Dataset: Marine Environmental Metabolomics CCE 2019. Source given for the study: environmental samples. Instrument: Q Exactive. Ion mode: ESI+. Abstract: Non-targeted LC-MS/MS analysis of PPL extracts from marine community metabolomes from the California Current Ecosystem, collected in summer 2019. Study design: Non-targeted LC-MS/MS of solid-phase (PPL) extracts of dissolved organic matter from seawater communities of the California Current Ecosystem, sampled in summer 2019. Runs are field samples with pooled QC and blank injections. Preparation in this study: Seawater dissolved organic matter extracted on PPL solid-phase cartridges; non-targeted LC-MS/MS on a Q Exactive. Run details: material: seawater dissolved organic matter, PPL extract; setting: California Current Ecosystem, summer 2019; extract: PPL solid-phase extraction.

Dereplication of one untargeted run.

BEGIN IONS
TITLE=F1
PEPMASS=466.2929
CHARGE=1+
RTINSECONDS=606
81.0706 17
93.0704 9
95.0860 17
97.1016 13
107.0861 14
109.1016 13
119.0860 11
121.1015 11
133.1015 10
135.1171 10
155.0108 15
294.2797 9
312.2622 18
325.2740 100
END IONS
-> LPE 17:1, C22H44NO7P, [M+H]+; lysophosphatidylethanolamine by its class-specific fragments.
Peak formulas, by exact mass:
- 81.0706 C6H9+
- 93.0704 C7H9+
- 95.0860 C7H11+
- 97.1016 C7H13+
- 107.0861 C8H11+
- 109.1016 C8H13+
- 119.0860 C9H11+
- 121.1015 C9H13+
- 135.1171 C10H15+
- 155.0108 C3H8O5P+
- 294.2797 C19H36NO+ (loss of C3H9O6P)
- 325.2740 C20H37O3+ (loss of C2H8NO4P)

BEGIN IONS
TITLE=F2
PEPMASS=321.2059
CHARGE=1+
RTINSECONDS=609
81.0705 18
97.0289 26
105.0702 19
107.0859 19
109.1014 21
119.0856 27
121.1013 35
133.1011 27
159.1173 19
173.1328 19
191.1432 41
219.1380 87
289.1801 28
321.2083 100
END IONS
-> The ion is C19H29O4+. Confidence 1.00.
Peak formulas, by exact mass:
- 81.0705 C6H9+
- 97.0289 C5H5O2+
- 105.0702 C8H9+
- 107.0859 C8H11+
- 109.1014 C8H13+
- 119.0856 C9H11+
- 121.1013 C9H13+
- 159.1173 C12H15+ (loss of C7H14O4)
- 173.1328 C13H17+ (loss of C6H12O4)
- 191.1432 C13H19O+ (loss of C6H10O3)
- 219.1380 C14H19O2+ (loss of C5H10O2)
- 289.1801 C18H25O3+ (loss of CH4O)
- 321.2083 C19H29O4+ (precursor)

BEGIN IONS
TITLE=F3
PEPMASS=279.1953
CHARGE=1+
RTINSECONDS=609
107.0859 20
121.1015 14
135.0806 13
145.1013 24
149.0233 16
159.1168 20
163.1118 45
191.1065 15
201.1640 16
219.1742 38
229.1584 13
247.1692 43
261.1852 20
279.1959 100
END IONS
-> The ion is C17H27O3+. Confidence 1.00.
Peak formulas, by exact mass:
- 107.0859 C8H11+ (loss of C9H16O3)
- 121.1015 C9H13+ (loss of C8H14O3)
- 135.0806 C9H11O+ (loss of C8H16O2)
- 159.1168 C12H15+ (loss of C5H12O3)
- 163.1118 C11H15O+ (loss of C6H12O2)
- 191.1065 C12H15O2+ (loss of C5H12O)
- 201.1640 C15H21+ (loss of C2H6O3)
- 219.1742 C15H23O+ (loss of C2H4O2)
- 247.1692 C16H23O2+ (loss of CH4O)
- 261.1852 C17H25O2+ (loss of H2O)
- 279.1959 C17H27O3+ (precursor)

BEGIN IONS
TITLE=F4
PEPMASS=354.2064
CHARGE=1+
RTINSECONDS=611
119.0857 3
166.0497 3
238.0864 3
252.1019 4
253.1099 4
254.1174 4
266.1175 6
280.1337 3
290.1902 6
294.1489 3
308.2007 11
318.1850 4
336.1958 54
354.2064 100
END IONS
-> The ion is C22H28NO3+. Confidence 1.00.
Peak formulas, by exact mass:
- 119.0857 C9H11+
- 166.0497 C8H8NO3+ (loss of C14H20)
- 238.0864 C15H12NO2+ (loss of C7H16O)
- 252.1019 C16H14NO2+ (loss of C6H14O)
- 266.1175 C17H16NO2+ (loss of C5H12O)
- 280.1337 C18H18NO2+ (loss of C4H10O)
- 290.1902 C21H24N+ (loss of CH2O2 + H2O)
- 294.1489 C19H20NO2+ (loss of C3H8O)
- 336.1958 C22H26NO2+ (loss of H2O)
- 354.2064 C22H28NO3+ (precursor)

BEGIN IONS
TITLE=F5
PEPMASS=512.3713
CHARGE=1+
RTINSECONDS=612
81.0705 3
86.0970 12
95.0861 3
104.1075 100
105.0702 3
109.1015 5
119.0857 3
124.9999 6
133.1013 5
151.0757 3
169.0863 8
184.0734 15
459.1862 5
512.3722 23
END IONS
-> C25H55NO7P+; most likely C25H54NO7P as [M+H]+. No structure assigned. Likely class: Glycerophospholipids. Confidence 0.93.
Ranked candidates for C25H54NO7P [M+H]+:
- 1-O-(2-methoxyhexadecyl)-glycerol-3-phosphocholine, CCCCCCCCCCCCCCC(COCC(O)COP(=O)([O-])OCC[N+](C)(C)C)OC (0.24)
- something else (0.76)
Peak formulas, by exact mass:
- 86.0970 C5H12N+
- 104.1075 C5H14NO+
- 109.1015 C8H13+
- 124.9999 C2H6O4P+
- 169.0863 C9H13O3+
- 184.0734 C5H15NO4P+
- 512.3722 C25H55NO7P+ (precursor)

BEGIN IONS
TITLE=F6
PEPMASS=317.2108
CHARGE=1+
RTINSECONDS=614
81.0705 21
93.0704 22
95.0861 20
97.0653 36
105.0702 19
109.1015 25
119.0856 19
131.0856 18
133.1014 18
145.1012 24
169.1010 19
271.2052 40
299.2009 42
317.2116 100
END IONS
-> The ion is C20H29O3+. Confidence 1.00.
Peak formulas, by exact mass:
- 81.0705 C6H9+
- 93.0704 C7H9+
- 95.0861 C7H11+
- 97.0653 C6H9O+
- 105.0702 C8H9+
- 109.1015 C8H13+
- 119.0856 C9H11+ (loss of C11H18O3)
- 131.0856 C10H11+ (loss of C10H18O3)
- 169.1010 C13H13+ (loss of C7H16O3)
- 299.2009 C20H27O2+ (loss of H2O)
- 317.2116 C20H29O3+ (precursor)

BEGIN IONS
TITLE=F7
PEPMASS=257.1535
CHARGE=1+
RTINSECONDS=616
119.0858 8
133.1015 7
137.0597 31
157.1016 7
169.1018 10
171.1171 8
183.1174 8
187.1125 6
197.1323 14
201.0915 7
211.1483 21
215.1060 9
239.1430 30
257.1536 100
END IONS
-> The ion is C17H21O2+. Confidence 0.99.
Peak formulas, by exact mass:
- 119.0858 C9H11+ (loss of C8H10O2)
- 137.0597 C8H9O2+ (loss of C9H12)
- 169.1018 C13H13+ (loss of C4H8O2)
- 171.1171 C13H15+ (loss of C4H6O2)
- 183.1174 C14H15+ (loss of C3H6O2)
- 187.1125 C13H15O+ (loss of C4H6O)
- 197.1323 C15H17+ (loss of C2H4O2)
- 201.0915 C13H13O2+ (loss of C4H8)
- 211.1483 C16H19+ (loss of CH2O2)
- 239.1430 C17H19O+ (loss of H2O)
- 257.1536 C17H21O2+ (precursor)

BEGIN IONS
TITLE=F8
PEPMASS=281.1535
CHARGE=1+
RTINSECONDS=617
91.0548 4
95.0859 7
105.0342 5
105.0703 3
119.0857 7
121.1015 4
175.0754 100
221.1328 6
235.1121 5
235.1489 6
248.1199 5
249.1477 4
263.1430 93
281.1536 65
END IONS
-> C19H21O2+; most likely C19H20O2 as [M+H]+. No structure assigned. Confidence 0.81.
Peak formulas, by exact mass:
- 91.0548 C7H7+ (loss of C12H14O2)
- 95.0859 C7H11+ (loss of C12H10O2)
- 105.0342 C7H5O+ (loss of C12H16O)
- 119.0857 C9H11+ (loss of C10H10O2)
- 121.1015 C9H13+ (loss of C10H8O2)
- 175.0754 C11H11O2+ (loss of C8H10)
- 221.1328 C17H17+ (loss of C2H4O2)
- 235.1121 C17H15O+ (loss of C2H6O)
- 235.1489 C18H19+ (loss of CH2O2)
- 263.1430 C19H19O+ (loss of H2O)
- 281.1536 C19H21O2+ (precursor)

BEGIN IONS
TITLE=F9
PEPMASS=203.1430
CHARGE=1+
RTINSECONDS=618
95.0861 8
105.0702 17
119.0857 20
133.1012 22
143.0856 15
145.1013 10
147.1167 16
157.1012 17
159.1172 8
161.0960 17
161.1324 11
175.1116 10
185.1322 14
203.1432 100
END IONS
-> The ion is C14H19O+. Confidence 1.00.
Peak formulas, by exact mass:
- 95.0861 C7H11+ (loss of C7H8O)
- 105.0702 C8H9+ (loss of C6H10O)
- 119.0857 C9H11+ (loss of C5H8O)
- 143.0856 C11H11+ (loss of C3H8O)
- 147.1167 C11H15+ (loss of C3H4O)
- 159.1172 C12H15+ (loss of C2H4O)
- 161.0960 C11H13O+ (loss of C3H6)
- 161.1324 C12H17+ (loss of C2H2O)
- 175.1116 C12H15O+ (loss of C2H4)
- 185.1322 C14H17+ (loss of H2O)
- 203.1432 C14H19O+ (precursor)

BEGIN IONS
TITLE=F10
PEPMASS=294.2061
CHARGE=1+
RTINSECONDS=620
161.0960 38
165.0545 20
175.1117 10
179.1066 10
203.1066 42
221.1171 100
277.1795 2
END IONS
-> The ion is C17H28NO3+. Likely class: Benzene and substituted derivatives. Confidence 1.00.
Peak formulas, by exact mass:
- 161.0960 C11H13O+ (loss of C6H15NO2)
- 165.0545 C9H9O3+ (loss of C8H19N)
- 175.1117 C12H15O+ (loss of C5H13NO2)
- 179.1066 C11H15O2+ (loss of C6H13NO)
- 221.1171 C13H17O3+ (loss of C4H11N)

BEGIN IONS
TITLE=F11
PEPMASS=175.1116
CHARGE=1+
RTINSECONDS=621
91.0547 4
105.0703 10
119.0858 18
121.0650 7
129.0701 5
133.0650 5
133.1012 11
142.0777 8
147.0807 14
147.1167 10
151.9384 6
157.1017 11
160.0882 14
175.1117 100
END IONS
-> The ion is C12H15O+. Confidence 1.00.
Peak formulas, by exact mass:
- 91.0547 C7H7+ (loss of C5H8O)
- 105.0703 C8H9+ (loss of C4H6O)
- 119.0858 C9H11+ (loss of C3H4O)
- 121.0650 C8H9O+ (loss of C4H6)
- 129.0701 C10H9+ (loss of C2H6O)
- 133.0650 C9H9O+ (loss of C3H6)
- 142.0777 C11H10+•
- 147.0807 C10H11O+ (loss of C2H4)
- 147.1167 C11H15+ (loss of CO)
- 160.0882 C11H12O+•
- 175.1117 C12H15O+ (precursor)

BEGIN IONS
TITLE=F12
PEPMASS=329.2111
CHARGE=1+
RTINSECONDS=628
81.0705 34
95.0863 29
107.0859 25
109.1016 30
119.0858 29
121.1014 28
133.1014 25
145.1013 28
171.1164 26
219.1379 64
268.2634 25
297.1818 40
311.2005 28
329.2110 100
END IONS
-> The ion is C21H29O3+. Confidence 1.00.
Peak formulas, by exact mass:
- 81.0705 C6H9+
- 95.0863 C7H11+
- 107.0859 C8H11+
- 109.1016 C8H13+
- 119.0858 C9H11+
- 121.1014 C9H13+
- 171.1164 C13H15+ (loss of C8H14O3)
- 219.1379 C14H19O2+ (loss of C7H10O)
- 311.2005 C21H27O2+ (loss of H2O)
- 329.2110 C21H29O3+ (precursor)

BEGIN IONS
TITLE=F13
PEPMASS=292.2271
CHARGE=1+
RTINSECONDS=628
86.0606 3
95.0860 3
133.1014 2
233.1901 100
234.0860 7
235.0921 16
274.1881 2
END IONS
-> The ion is C18H30NO2+. Likely class: Benzene and substituted derivatives. Confidence 0.99.
Peak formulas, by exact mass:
- 233.1901 C16H25O+ (loss of C2H5NO)

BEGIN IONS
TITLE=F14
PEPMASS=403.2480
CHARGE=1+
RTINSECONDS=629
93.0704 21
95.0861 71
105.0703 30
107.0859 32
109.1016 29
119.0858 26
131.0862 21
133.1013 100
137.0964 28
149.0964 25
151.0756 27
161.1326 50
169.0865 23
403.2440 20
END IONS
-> The ion is C24H35O5+. Confidence 1.00.
Peak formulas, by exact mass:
- 93.0704 C7H9+
- 95.0861 C7H11+
- 105.0703 C8H9+
- 107.0859 C8H11+
- 109.1016 C8H13+
- 119.0858 C9H11+
- 131.0862 C10H11+
- 137.0964 C9H13O+
- 149.0964 C10H13O+
- 151.0756 C9H11O2+
- 161.1326 C12H17+
- 169.0865 C9H13O3+

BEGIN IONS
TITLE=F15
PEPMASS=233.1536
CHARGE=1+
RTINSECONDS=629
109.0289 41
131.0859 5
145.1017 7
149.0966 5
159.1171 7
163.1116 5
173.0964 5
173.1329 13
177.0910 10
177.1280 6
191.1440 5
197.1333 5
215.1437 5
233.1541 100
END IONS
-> The ion is C15H21O2+. Confidence 1.00.
Peak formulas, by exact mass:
- 109.0289 C6H5O2+ (loss of C9H16)
- 131.0859 C10H11+ (loss of C5H10O2)
- 149.0966 C10H13O+ (loss of C5H8O)
- 159.1171 C12H15+ (loss of C3H6O2)
- 163.1116 C11H15O+ (loss of C4H6O)
- 173.1329 C13H17+ (loss of C2H4O2)
- 177.0910 C11H13O2+ (loss of C4H8)
- 177.1280 C12H17O+ (loss of C3H4O)
- 191.1440 C13H19O+ (loss of C2H2O)
- 197.1333 C15H17+ (loss of 2 H2O)
- 215.1437 C15H19O+ (loss of H2O)
- 233.1541 C15H21O2+ (precursor)

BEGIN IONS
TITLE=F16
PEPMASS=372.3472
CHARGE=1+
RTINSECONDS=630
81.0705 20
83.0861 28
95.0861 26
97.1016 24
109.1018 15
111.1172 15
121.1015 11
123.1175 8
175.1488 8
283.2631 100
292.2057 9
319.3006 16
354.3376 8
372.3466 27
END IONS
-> The ion is C22H46NO3+. Confidence 0.94.
Peak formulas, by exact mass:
- 81.0705 C6H9+
- 83.0861 C6H11+
- 95.0861 C7H11+
- 97.1016 C7H13+
- 109.1018 C8H13+
- 111.1172 C8H15+
- 121.1015 C9H13+
- 123.1175 C9H15+
- 175.1488 C13H19+ (loss of C9H27NO3)
- 283.2631 C18H35O2+ (loss of C4H11NO)
- 319.3006 C22H39O+ (loss of 2 H2O + NH3)
- 354.3376 C22H44NO2+ (loss of H2O)
- 372.3466 C22H46NO3+ (precursor)

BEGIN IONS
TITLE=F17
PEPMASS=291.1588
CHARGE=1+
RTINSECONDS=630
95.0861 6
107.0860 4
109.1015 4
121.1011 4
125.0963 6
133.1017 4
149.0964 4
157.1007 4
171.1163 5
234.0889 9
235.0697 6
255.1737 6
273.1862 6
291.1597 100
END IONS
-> C17H23O4+; most likely C17H22O4 as [M+H]+. No structure assigned. Confidence 0.95.
Peak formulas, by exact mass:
- 95.0861 C7H11+ (loss of C10H12O4)
- 107.0860 C8H11+ (loss of C9H12O4)
- 109.1015 C8H13+ (loss of C9H10O4)
- 121.1011 C9H13+ (loss of C8H10O4)
- 125.0963 C8H13O+ (loss of C9H10O3)
- 149.0964 C10H13O+ (loss of C7H10O3)
- 234.0889 C13H14O4+•
- 291.1597 C17H23O4+ (precursor)

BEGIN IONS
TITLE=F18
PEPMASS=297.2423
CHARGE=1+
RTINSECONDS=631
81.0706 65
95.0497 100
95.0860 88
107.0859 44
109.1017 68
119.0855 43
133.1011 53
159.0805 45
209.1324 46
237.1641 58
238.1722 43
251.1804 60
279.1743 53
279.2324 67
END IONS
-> The ion is C18H33O3+. Confidence 0.99.
Peak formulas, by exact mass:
- 81.0706 C6H9+
- 95.0497 C6H7O+
- 95.0860 C7H11+
- 107.0859 C8H11+ (loss of C10H22O3)
- 109.1017 C8H13+ (loss of C10H20O3)
- 119.0855 C9H11+ (loss of C9H22O3)
- 279.2324 C18H31O2+ (loss of H2O)

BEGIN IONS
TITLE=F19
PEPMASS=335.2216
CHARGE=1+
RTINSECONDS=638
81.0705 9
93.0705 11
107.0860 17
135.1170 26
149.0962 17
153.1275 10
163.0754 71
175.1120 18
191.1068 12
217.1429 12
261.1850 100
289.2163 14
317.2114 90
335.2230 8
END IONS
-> The ion is C20H31O4+. Confidence 1.00.
Peak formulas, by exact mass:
- 81.0705 C6H9+
- 93.0705 C7H9+
- 107.0860 C8H11+
- 135.1170 C10H15+
- 149.0962 C10H13O+ (loss of C10H18O3)
- 153.1275 C10H17O+ (loss of C10H14O3)
- 163.0754 C10H11O2+ (loss of C10H20O2)
- 175.1120 C12H15O+ (loss of C8H16O3)
- 191.1068 C12H15O2+ (loss of C8H16O2)
- 261.1850 C17H25O2+ (loss of C3H6O2)
- 289.2163 C19H29O2+ (loss of CH2O2)
- 317.2114 C20H29O3+ (loss of H2O)
- 335.2230 C20H31O4+ (precursor)

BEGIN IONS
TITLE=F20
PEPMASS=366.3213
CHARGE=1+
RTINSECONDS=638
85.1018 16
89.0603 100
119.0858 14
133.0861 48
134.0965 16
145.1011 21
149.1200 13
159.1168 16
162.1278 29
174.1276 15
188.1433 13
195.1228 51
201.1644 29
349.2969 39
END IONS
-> The ion is C19H44NO5+. Likely class: Organooxygen compounds. Confidence 0.99.
Peak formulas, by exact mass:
- 85.1018 C6H13+
- 119.0858 C9H11+
- 159.1168 C12H15+
- 162.1278 C11H16N+
- 195.1228 C8H19O5+ (loss of C11H25N)
- 201.1644 C15H21+ (loss of C4H23NO5)
- 349.2969 C19H41O5+ (loss of NH3)
